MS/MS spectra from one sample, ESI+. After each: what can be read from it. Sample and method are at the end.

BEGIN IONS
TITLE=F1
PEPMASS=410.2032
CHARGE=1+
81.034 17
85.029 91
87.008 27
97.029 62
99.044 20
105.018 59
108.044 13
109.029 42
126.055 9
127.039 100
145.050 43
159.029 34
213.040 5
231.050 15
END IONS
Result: Likely formula C17H28O10 ([M+NH4]+, ion C17H32NO10+). Eluted at 3.4 min.
Assigned peaks: m/z 81.034 C5H5O+; m/z 85.029 C4H5O2+; m/z 87.008 C3H3O3+; m/z 97.029 C5H5O2+; m/z 99.044 C5H7O2+; m/z 105.018 C3H5O4+; m/z 109.029 C6H5O2+; m/z 127.039 C6H7O3+; m/z 145.050 C6H9O4+; m/z 159.029 C6H7O5+; m/z 213.040 C9H9O6+ (C8H23NO4 lost)
Chance of each structure for C17H28O10 [M+NH4]+: 0.19 CCCCCCCC(=O)OC1OC(COC(=O)CC(=O)O)C(O)C(O)C1O (in silico); 0.81 none of these

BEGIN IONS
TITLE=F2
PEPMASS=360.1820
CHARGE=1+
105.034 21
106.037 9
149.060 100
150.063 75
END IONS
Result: Not annotated. Eluted at 5.0 min.

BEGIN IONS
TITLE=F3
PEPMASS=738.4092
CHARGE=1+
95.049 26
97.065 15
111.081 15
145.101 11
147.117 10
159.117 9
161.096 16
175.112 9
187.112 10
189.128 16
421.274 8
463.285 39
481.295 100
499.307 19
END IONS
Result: [M+NH4]+ of C38H56O13. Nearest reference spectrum Cucurbitacin B 2-O-beta-D-glucoside, CC(=O)OC(C)(C)C=CC(=O)C(C)(O)C1C(O)CC2(C)C3CC=C4C(CC(OC5OC(CO)C(O)C(O)C5O)C(=O)C4(C)C)C3(C)C(=O)CC12C; the fit is partial, so an isomer is as likely. Eluted at 3.7 min.
Assigned peaks: m/z 95.049 C6H7O+; m/z 97.065 C6H9O+; m/z 111.081 C7H11O+; m/z 145.101 C11H13+; m/z 147.117 C11H15+; m/z 159.117 C12H15+; m/z 161.096 C11H13O+; m/z 175.112 C12H15O+; m/z 187.112 C13H15O+; m/z 189.128 C13H17O+; m/z 421.274 C28H37O3+; m/z 481.295 C30H41O5+

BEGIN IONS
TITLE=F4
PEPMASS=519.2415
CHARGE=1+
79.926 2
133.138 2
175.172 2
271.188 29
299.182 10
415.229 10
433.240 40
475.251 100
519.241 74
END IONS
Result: Likely formula C22H40O12 ([M+Na]+, ion C22H40NaO12+). Eluted at 3.4 min.
Assigned peaks: m/z 271.188 C13H28NaO4+; m/z 299.182 C14H28NaO5+; m/z 415.229 C19H36NaO8+ (C3H4O4 lost); m/z 433.240 C19H38NaO9+ (C3H2O3 lost); m/z 475.251 C21H40NaO10+ (CO2 lost); m/z 519.241 C22H40NaO12+ (precursor)

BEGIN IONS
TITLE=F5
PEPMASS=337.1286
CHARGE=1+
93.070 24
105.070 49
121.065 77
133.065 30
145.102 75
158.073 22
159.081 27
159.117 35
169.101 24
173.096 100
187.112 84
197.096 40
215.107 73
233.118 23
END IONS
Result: The ion is C17H21O7+. Eluted at 3.4 min.
Assigned peaks: m/z 93.070 C7H9+; m/z 105.070 C8H9+; m/z 121.065 C8H9O+; m/z 133.065 C9H9O+; m/z 145.102 C11H13+ (C6H8O7 lost); m/z 158.073 C11H10O+•; m/z 159.081 C11H11O+ (C6H10O6 lost); m/z 159.117 C12H15+ (C5H6O7 lost); m/z 169.101 C13H13+ (C4H8O7 lost); m/z 173.096 C12H13O+ (C5H8O6 lost); m/z 187.112 C13H15O+ (C4H6O6 lost); m/z 197.096 C14H13O+ (C3H8O6 lost); m/z 215.107 C14H15O2+ (C3H6O5 lost); m/z 233.118 C14H17O3+ (C3H4O4 lost)

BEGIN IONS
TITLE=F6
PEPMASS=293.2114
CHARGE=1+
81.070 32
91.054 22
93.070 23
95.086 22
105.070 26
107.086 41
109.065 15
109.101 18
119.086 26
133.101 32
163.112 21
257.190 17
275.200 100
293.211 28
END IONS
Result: The ion is C18H29O3+. Class: Fatty Acyls. Eluted at 3.6 min.
Assigned peaks: m/z 81.070 C6H9+; m/z 91.054 C7H7+; m/z 93.070 C7H9+; m/z 95.086 C7H11+ (C11H18O3 lost); m/z 105.070 C8H9+ (C10H20O3 lost); m/z 107.086 C8H11+ (C10H18O3 lost); m/z 109.065 C7H9O+ (C11H20O2 lost); m/z 109.101 C8H13+ (C10H16O3 lost); m/z 119.086 C9H11+ (C9H18O3 lost); m/z 133.101 C10H13+ (C8H16O3 lost); m/z 163.112 C11H15O+ (C7H14O2 lost); m/z 257.190 C18H25O+ (2 H2O lost); m/z 275.200 C18H27O2+ (H2O lost); m/z 293.211 C18H29O3+ (precursor)

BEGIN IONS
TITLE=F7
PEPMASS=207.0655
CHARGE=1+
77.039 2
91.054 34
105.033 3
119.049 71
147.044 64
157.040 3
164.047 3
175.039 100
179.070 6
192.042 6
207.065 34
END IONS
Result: The ion is C11H11O4+. Class: Cinnamic acids and derivatives. May be an in-source fragment. Eluted at 3.2 min.
Assigned peaks: m/z 91.054 C7H7+ (C4H4O4 lost); m/z 119.049 C8H7O+ (C3H4O3 lost); m/z 147.044 C9H7O2+ (C2H4O2 lost); m/z 175.039 C10H7O3+ (CH4O lost); m/z 179.070 C10H11O3+ (CO lost); m/z 207.065 C11H11O4+ (precursor)

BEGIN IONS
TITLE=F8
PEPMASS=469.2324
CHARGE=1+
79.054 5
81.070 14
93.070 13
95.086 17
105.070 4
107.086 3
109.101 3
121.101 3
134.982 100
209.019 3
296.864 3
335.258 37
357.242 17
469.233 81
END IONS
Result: Likely formula C22H39O7P ([M+Na]+, ion C22H39NaO7P+). Eluted at 5.0 min.
Assigned peaks: m/z 79.054 C6H7+; m/z 81.070 C6H9+; m/z 93.070 C7H9+; m/z 95.086 C7H11+; m/z 134.982 CH5NaO4P+; m/z 335.258 C21H35O3+ (CH4NaO4P lost); m/z 469.233 C22H39NaO7P+ (precursor)

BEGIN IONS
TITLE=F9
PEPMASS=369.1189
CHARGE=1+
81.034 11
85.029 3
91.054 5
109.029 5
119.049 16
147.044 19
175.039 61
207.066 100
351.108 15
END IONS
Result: The ion is C17H21O9+. Class: Cinnamic acids and derivatives. Eluted at 3.2 min.
Assigned peaks: m/z 81.034 C5H5O+; m/z 91.054 C7H7+; m/z 109.029 C6H5O2+; m/z 119.049 C8H7O+; m/z 147.044 C9H7O2+; m/z 175.039 C10H7O3+ (C7H14O6 lost); m/z 207.066 C11H11O4+ (C6H10O5 lost); m/z 351.108 C17H19O8+ (H2O lost)

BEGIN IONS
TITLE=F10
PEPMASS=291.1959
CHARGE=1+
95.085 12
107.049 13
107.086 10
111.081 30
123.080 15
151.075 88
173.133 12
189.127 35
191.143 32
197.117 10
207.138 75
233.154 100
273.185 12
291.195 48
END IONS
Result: The ion is C18H27O3+. Eluted at 4.1 min.
Assigned peaks: m/z 95.085 C7H11+ (C11H16O3 lost); m/z 107.049 C7H7O+ (C11H20O2 lost); m/z 107.086 C8H11+ (C10H16O3 lost); m/z 111.081 C7H11O+ (C11H16O2 lost); m/z 123.080 C8H11O+ (C10H16O2 lost); m/z 151.075 C9H11O2+ (C9H16O lost); m/z 173.133 C13H17+ (C5H10O3 lost); m/z 189.127 C13H17O+ (C5H10O2 lost); m/z 191.143 C13H19O+ (C5H8O2 lost); m/z 197.117 C11H17O3+ (C7H10 lost); m/z 207.138 C13H19O2+ (C5H8O lost); m/z 233.154 C15H21O2+ (C3H6O lost); m/z 273.185 C18H25O2+ (H2O lost); m/z 291.195 C18H27O3+ (precursor)

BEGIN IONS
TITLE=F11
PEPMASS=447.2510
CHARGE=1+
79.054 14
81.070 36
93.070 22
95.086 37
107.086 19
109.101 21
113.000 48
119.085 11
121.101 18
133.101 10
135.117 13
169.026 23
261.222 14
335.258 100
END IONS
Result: Likely formula C22H39O7P ([M+H]+, ion C22H40O7P+). Eluted at 5.0 min.
Assigned peaks: m/z 79.054 C6H7+; m/z 81.070 C6H9+; m/z 93.070 C7H9+; m/z 95.086 C7H11+; m/z 107.086 C8H11+; m/z 109.101 C8H13+; m/z 113.000 CH6O4P+; m/z 119.085 C9H11+; m/z 121.101 C9H13+; m/z 133.101 C10H13+; m/z 135.117 C10H15+; m/z 169.026 C4H10O5P+; m/z 261.222 C18H29O+ (C4H11O6P lost); m/z 335.258 C21H35O3+ (CH5O4P lost)
Chance of each structure for C22H39O7P [M+H]+: 0.11 CCC=CCC=CCC=CCCCCCCCC(=O)OCC(O)COP(=O)(O)OC (in silico); 0.04 CCC=CCC=CCC=CCCCCCCCC(=O)OC(CO)COP(=O)(O)OC (in silico); 0.85 none of these

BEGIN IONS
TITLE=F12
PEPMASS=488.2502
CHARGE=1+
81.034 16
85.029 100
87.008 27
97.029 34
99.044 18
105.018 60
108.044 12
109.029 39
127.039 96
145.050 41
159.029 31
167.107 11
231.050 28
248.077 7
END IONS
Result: Likely formula C23H34O10 ([M+NH4]+, ion C23H38NO10+). Eluted at 3.8 min.
Assigned peaks: m/z 81.034 C5H5O+; m/z 85.029 C4H5O2+; m/z 87.008 C3H3O3+; m/z 97.029 C5H5O2+; m/z 99.044 C5H7O2+; m/z 105.018 C3H5O4+; m/z 109.029 C6H5O2+; m/z 127.039 C6H7O3+; m/z 145.050 C6H9O4+; m/z 159.029 C6H7O5+; m/z 167.107 C10H15O2+; m/z 231.050 C9H11O7+; m/z 248.077 C9H14NO7+
Chance of each structure for C23H34O10 [M+NH4]+: 0.10 CC(C)(C)c1cc(OC2OC(COC(=O)CC(=O)O)C(O)C(O)C2O)cc(C(C)(C)C)c1O (in silico); 0.90 none of these

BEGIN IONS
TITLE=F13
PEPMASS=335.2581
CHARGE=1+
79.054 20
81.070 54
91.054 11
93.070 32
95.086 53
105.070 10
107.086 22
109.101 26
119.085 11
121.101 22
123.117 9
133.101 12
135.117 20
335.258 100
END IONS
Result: The ion is C21H35O3+. May be an in-source fragment. Eluted at 5.0 min.
Assigned peaks: m/z 79.054 C6H7+; m/z 81.070 C6H9+; m/z 91.054 C7H7+; m/z 93.070 C7H9+; m/z 95.086 C7H11+; m/z 105.070 C8H9+; m/z 107.086 C8H11+; m/z 109.101 C8H13+; m/z 119.085 C9H11+; m/z 121.101 C9H13+; m/z 123.117 C9H15+; m/z 133.101 C10H13+; m/z 135.117 C10H15+; m/z 335.258 C21H35O3+ (precursor)

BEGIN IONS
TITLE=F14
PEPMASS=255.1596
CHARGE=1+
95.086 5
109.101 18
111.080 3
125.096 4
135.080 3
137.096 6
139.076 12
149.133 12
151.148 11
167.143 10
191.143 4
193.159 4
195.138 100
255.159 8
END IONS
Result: The ion is C14H23O4+. Eluted at 4.1 min.
Assigned peaks: m/z 95.086 C7H11+ (C7H12O4 lost); m/z 109.101 C8H13+ (C6H10O4 lost); m/z 125.096 C8H13O+ (C6H10O3 lost); m/z 137.096 C9H13O+ (C5H10O3 lost); m/z 139.076 C8H11O2+ (C6H12O2 lost); m/z 149.133 C11H17+ (C3H6O4 lost); m/z 151.148 C11H19+ (C3H4O4 lost); m/z 167.143 C11H19O+ (C3H4O3 lost); m/z 191.143 C13H19O+ (CH2O2 + H2O lost); m/z 193.159 C13H21O+ (CH2O3 lost); m/z 195.138 C12H19O2+ (C2H4O2 lost); m/z 255.159 C14H23O4+ (precursor)

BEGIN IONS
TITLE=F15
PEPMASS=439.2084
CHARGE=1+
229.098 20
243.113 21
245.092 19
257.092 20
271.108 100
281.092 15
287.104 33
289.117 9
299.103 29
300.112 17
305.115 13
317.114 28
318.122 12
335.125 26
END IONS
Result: No confident match or formula. Eluted at 3.2 min.

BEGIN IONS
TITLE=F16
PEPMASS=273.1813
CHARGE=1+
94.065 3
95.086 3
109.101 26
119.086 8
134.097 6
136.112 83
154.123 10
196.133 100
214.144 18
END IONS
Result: Likely formula C13H21NO4 ([M+NH4]+, ion C13H25N2O4+). Eluted at 3.9 min.
Assigned peaks: m/z 109.101 C8H13+ (C5H12N2O4 lost); m/z 119.086 C9H11+ (C4H14N2O4 lost); m/z 134.097 C9H12N+ (C4H13NO4 lost); m/z 136.112 C9H14N+ (C4H11NO4 lost); m/z 154.123 C9H16NO+ (C4H9NO3 lost); m/z 196.133 C11H18NO2+ (C2H7NO2 lost); m/z 214.144 C11H20NO3+ (C2H5NO lost)

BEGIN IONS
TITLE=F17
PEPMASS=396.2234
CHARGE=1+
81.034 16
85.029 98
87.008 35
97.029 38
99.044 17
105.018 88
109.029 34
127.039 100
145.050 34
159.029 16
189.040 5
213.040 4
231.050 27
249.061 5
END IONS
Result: Likely formula C17H30O9 ([M+NH4]+, ion C17H34NO9+). Class: Fatty Acyls. Eluted at 3.6 min.
Assigned peaks: m/z 81.034 C5H5O+; m/z 85.029 C4H5O2+; m/z 87.008 C3H3O3+; m/z 97.029 C5H5O2+; m/z 99.044 C5H7O2+; m/z 105.018 C3H5O4+; m/z 109.029 C6H5O2+; m/z 127.039 C6H7O3+; m/z 145.050 C6H9O4+; m/z 159.029 C6H7O5+; m/z 189.040 C7H9O6+
Chance of each structure for C17H30O9 [M+NH4]+: 0.17 CCCCCCCCOC1OC(COC(=O)CC(=O)O)C(O)C(O)C1O (in silico); 0.83 none of these

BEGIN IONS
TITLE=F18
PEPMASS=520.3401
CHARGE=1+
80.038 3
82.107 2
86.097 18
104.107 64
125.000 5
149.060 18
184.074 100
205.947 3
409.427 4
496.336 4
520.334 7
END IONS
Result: lysophosphatidylcholine; LPC 18:2; C26H50NO7P; [M+H]+. Eluted at 5.0 min.
Assigned peaks: m/z 86.097 C5H12N+; m/z 104.107 C5H14NO+; m/z 125.000 C2H6O4P+; m/z 149.060 C9H9O2+; m/z 184.074 C5H15NO4P+; m/z 520.334 C26H51NO7P+ (precursor)

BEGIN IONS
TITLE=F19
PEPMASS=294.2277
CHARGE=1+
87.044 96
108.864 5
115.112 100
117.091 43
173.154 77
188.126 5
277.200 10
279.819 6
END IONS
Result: Likely formula C14H28O5 ([M+NH4]+, ion C14H32NO5+). Eluted at 4.9 min.
Assigned peaks: m/z 87.044 C4H7O2+; m/z 115.112 C7H15O+ (C7H17NO4 lost); m/z 117.091 C6H13O2+ (C8H19NO3 lost); m/z 173.154 C10H21O2+ (C4H11NO3 lost)
Chance of each structure for C14H28O5 [M+NH4]+: 0.09 2-[2-(2-butoxypropoxy)propoxy]propyl formate, CCCCOC(C)COC(C)COC(C)COC=O; 0.07 CCCCOCC(C)OCC(C)OCC(C)OC=O (in silico); 0.03 CCCCOCCCOCCCOCCCOC=O (in silico); 0.03 2-[2-(2-butan-2-yloxypropoxy)propoxy]propyl formate, CCC(C)OC(C)COC(C)COC(C)COC=O; 0.78 none of these

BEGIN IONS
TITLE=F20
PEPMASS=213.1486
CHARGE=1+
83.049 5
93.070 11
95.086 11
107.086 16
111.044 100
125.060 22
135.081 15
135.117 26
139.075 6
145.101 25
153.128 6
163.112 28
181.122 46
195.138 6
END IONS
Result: Likely formula C12H20O3 ([M+H]+, ion C12H21O3+). Eluted at 4.9 min.
Assigned peaks: m/z 83.049 C5H7O+ (C7H14O2 lost); m/z 93.070 C7H9+ (C5H12O3 lost); m/z 95.086 C7H11+ (C5H10O3 lost); m/z 107.086 C8H11+ (C4H10O3 lost); m/z 111.044 C6H7O2+ (C6H14O lost); m/z 125.060 C7H9O2+ (C5H12O lost); m/z 135.081 C9H11O+ (C3H10O2 lost); m/z 135.117 C10H15+ (C2H6O3 lost); m/z 139.075 C8H11O2+ (C4H10O lost); m/z 145.101 C11H13+ (CH8O3 lost); m/z 153.128 C10H17O+ (C2H4O2 lost); m/z 163.112 C11H15O+ (CH6O2 lost); m/z 181.122 C11H17O2+ (CH4O lost); m/z 195.138 C12H19O2+ (H2O lost)

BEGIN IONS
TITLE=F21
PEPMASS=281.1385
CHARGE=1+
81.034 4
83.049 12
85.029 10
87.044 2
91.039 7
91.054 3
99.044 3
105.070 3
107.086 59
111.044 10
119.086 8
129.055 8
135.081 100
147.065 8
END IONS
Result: The ion is C15H21O5+. Eluted at 4.8 min.
Assigned peaks: m/z 81.034 C5H5O+; m/z 83.049 C5H7O+ (C10H14O4 lost); m/z 85.029 C4H5O2+ (C11H16O3 lost); m/z 91.039 C3H7O3+ (C12H14O2 lost); m/z 107.086 C8H11+ (C7H10O5 lost); m/z 111.044 C6H7O2+ (C9H14O3 lost); m/z 119.086 C9H11+ (C6H10O5 lost); m/z 129.055 C6H9O3+ (C9H12O2 lost); m/z 135.081 C9H11O+ (C6H10O4 lost); m/z 147.065 C6H11O4+ (C9H10O lost)
Chance of each structure for C15H22O6 [M+H-H2O]+: 0.09 Cc1ccc(C2OC(CO)C(O)C(C(O)CO)O2)cc1C; 0.05 Cc1ccc(C2OCC(O)C(C(O)C(O)CO)O2)c(C)c1; 0.86 none of these

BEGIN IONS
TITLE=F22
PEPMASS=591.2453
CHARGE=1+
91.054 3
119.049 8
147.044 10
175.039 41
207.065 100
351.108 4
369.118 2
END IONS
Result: The ion is C30H39O12+. Eluted at 3.3 min.
Assigned peaks: m/z 119.049 C8H7O+; m/z 147.044 C9H7O2+; m/z 175.039 C10H7O3+; m/z 207.065 C11H11O4+; m/z 351.108 C17H19O8+

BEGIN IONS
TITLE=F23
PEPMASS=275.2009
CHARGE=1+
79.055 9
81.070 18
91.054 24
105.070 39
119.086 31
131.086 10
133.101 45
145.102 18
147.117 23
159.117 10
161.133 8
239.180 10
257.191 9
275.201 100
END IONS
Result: The ion is C18H27O2+. Class: Fatty Acyls. Eluted at 3.6 min.
Assigned peaks: m/z 79.055 C6H7+ (C12H20O2 lost); m/z 81.070 C6H9+ (C12H18O2 lost); m/z 91.054 C7H7+ (C11H20O2 lost); m/z 105.070 C8H9+ (C10H18O2 lost); m/z 119.086 C9H11+ (C9H16O2 lost); m/z 131.086 C10H11+ (C8H16O2 lost); m/z 133.101 C10H13+ (C8H14O2 lost); m/z 145.102 C11H13+ (C7H14O2 lost); m/z 147.117 C11H15+ (C7H12O2 lost); m/z 159.117 C12H15+ (C6H12O2 lost); m/z 161.133 C12H17+ (C6H10O2 lost); m/z 239.180 C18H23+ (2 H2O lost); m/z 257.191 C18H25O+ (H2O lost); m/z 275.201 C18H27O2+ (precursor)

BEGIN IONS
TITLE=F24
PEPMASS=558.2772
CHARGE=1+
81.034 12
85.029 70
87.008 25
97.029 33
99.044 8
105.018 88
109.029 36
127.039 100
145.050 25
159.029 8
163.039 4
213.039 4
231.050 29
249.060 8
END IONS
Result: Likely formula C23H40O14 ([M+NH4]+, ion C23H44NO14+). Eluted at 3.2 min.
Assigned peaks: m/z 81.034 C5H5O+; m/z 85.029 C4H5O2+; m/z 87.008 C3H3O3+; m/z 97.029 C5H5O2+; m/z 99.044 C5H7O2+; m/z 105.018 C3H5O4+; m/z 109.029 C6H5O2+; m/z 127.039 C6H7O3+; m/z 145.050 C6H9O4+; m/z 159.029 C6H7O5+; m/z 213.039 C9H9O6+; m/z 231.050 C9H11O7+; m/z 249.060 C9H13O8+

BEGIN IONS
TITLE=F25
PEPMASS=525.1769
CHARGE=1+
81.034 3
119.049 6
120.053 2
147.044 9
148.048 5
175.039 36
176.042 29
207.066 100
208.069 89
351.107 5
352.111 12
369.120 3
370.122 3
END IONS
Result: No confident match or formula. Eluted at 3.2 min.

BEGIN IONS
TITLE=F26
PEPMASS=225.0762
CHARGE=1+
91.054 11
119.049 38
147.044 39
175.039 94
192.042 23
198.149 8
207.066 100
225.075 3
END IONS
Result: [M+H]+, C11H12O5, COc1cc(C=CC(=O)O)cc(OC)c1O, Sinapic acid [level 2]. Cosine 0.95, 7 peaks. Eluted at 3.2 min.
Assigned peaks: m/z 91.054 C7H7+ benzyl/tropylium; m/z 119.049 C8H7O+ (C3H6O4 lost); m/z 147.044 C9H7O2+ coumaroyl acylium; m/z 175.039 C10H7O3+ (CH6O2 lost); m/z 192.042 C10H8O4+•; m/z 207.066 C11H11O4+ (H2O lost); m/z 225.075 C11H13O5+ (precursor)

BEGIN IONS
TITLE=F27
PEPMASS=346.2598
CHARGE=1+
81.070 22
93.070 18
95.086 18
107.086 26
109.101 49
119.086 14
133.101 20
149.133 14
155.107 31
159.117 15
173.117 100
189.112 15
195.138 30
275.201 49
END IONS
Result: Likely formula C18H32O5 ([M+NH4]+, ion C18H36NO5+). Class: Fatty Acyls. Eluted at 3.5 min.
Assigned peaks: m/z 81.070 C6H9+; m/z 93.070 C7H9+; m/z 95.086 C7H11+; m/z 107.086 C8H11+; m/z 109.101 C8H13+; m/z 119.086 C9H11+; m/z 133.101 C10H13+; m/z 149.133 C11H17+ (C7H19NO5 lost); m/z 155.107 C9H15O2+ (C9H21NO3 lost); m/z 159.117 C12H15+ (C6H21NO5 lost); m/z 173.117 C9H17O3+ (C9H19NO2 lost); m/z 189.112 C9H17O4+ (C9H19NO lost); m/z 275.201 C18H27O2+ (H9NO3 lost)

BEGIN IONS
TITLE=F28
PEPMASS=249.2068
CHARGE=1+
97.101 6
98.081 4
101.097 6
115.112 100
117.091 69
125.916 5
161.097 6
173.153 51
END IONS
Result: Likely formula C13H28O4 ([M+H]+, ion C13H29O4+). Class: Organooxygen compounds. Eluted at 3.9 min.
Assigned peaks: m/z 97.101 C7H13+ (C6H16O4 lost); m/z 101.097 C6H13O+ (C7H16O3 lost); m/z 115.112 C7H15O+ (C6H14O3 lost); m/z 117.091 C6H13O2+ (C7H16O2 lost); m/z 173.153 C10H21O2+ (C3H8O2 lost)
Chance of each structure for C13H28O4 [M+H]+: 0.30 Tri(propylene glycol) butyl ether, CCCCOCC(C)OCC(C)OCC(C)O; 0.08 2-[2-(2-butoxypropoxy)propoxy]propan-1-ol, CCCCOC(C)COC(C)COC(C)CO; 0.04 1-[1-(2-butoxypropoxy)propan-2-yloxy]propan-2-ol, CCCCOC(C)COCC(C)OCC(C)O; 0.58 none of these

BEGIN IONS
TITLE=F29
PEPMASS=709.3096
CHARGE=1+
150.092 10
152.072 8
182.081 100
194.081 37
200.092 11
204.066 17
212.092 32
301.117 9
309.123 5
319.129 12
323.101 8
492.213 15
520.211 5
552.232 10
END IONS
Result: Unknown. Eluted at 3.5 min.

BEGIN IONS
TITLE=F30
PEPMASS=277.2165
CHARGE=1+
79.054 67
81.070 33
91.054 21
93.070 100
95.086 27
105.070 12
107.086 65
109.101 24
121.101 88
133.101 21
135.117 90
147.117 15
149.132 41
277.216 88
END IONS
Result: The ion is C18H29O2+. Eluted at 5.1 min.
Assigned peaks: m/z 79.054 C6H7+ (C12H22O2 lost); m/z 81.070 C6H9+ (C12H20O2 lost); m/z 91.054 C7H7+ (C11H22O2 lost); m/z 93.070 C7H9+ (C11H20O2 lost); m/z 95.086 C7H11+ (C11H18O2 lost); m/z 105.070 C8H9+ (C10H20O2 lost); m/z 107.086 C8H11+ (C10H18O2 lost); m/z 109.101 C8H13+ (C10H16O2 lost); m/z 121.101 C9H13+ (C9H16O2 lost); m/z 133.101 C10H13+ (C8H16O2 lost); m/z 135.117 C10H15+ (C8H14O2 lost); m/z 147.117 C11H15+ (C7H14O2 lost); m/z 149.132 C11H17+ (C7H12O2 lost); m/z 277.216 C18H29O2+ (precursor)

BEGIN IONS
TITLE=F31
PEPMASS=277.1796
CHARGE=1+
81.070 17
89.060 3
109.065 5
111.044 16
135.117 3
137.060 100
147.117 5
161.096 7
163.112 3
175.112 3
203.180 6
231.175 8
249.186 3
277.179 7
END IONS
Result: The ion is C17H25O3+. Eluted at 5.0 min.
Assigned peaks: m/z 81.070 C6H9+ (C11H16O3 lost); m/z 109.065 C7H9O+ (C10H16O2 lost); m/z 111.044 C6H7O2+ (C11H18O lost); m/z 137.060 C8H9O2+ (C9H16O lost); m/z 147.117 C11H15+ (C6H10O3 lost); m/z 161.096 C11H13O+ (C6H12O2 lost); m/z 203.180 C15H23+ (C2H2O3 lost); m/z 231.175 C16H23O+ (CH2O2 lost); m/z 277.179 C17H25O3+ (precursor)

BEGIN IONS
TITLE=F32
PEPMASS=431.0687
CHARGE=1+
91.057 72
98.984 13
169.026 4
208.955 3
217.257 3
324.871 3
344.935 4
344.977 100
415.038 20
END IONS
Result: No confident match or formula. Eluted at 5.1 min.

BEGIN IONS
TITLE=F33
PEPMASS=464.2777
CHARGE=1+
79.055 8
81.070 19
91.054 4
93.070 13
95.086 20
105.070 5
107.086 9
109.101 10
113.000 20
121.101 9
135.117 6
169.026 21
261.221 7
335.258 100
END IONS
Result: The ion is C22H43NO7P+. Eluted at 5.0 min.
Assigned peaks: m/z 79.055 C6H7+; m/z 81.070 C6H9+; m/z 91.054 C7H7+; m/z 93.070 C7H9+; m/z 95.086 C7H11+; m/z 105.070 C8H9+; m/z 107.086 C8H11+; m/z 109.101 C8H13+; m/z 113.000 CH6O4P+; m/z 121.101 C9H13+; m/z 135.117 C10H15+; m/z 169.026 C4H10O5P+; m/z 261.221 C18H29O+; m/z 335.258 C21H35O3+ (CH8NO4P lost)

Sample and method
Organism or sample type: Cucumis melo
Instrument: Q Exactive
Run details: material: leaf 4; treatment: Pseudomonas 1606 and 3610 together
Dataset: bacterized plants
Keywords: Bacterized plants
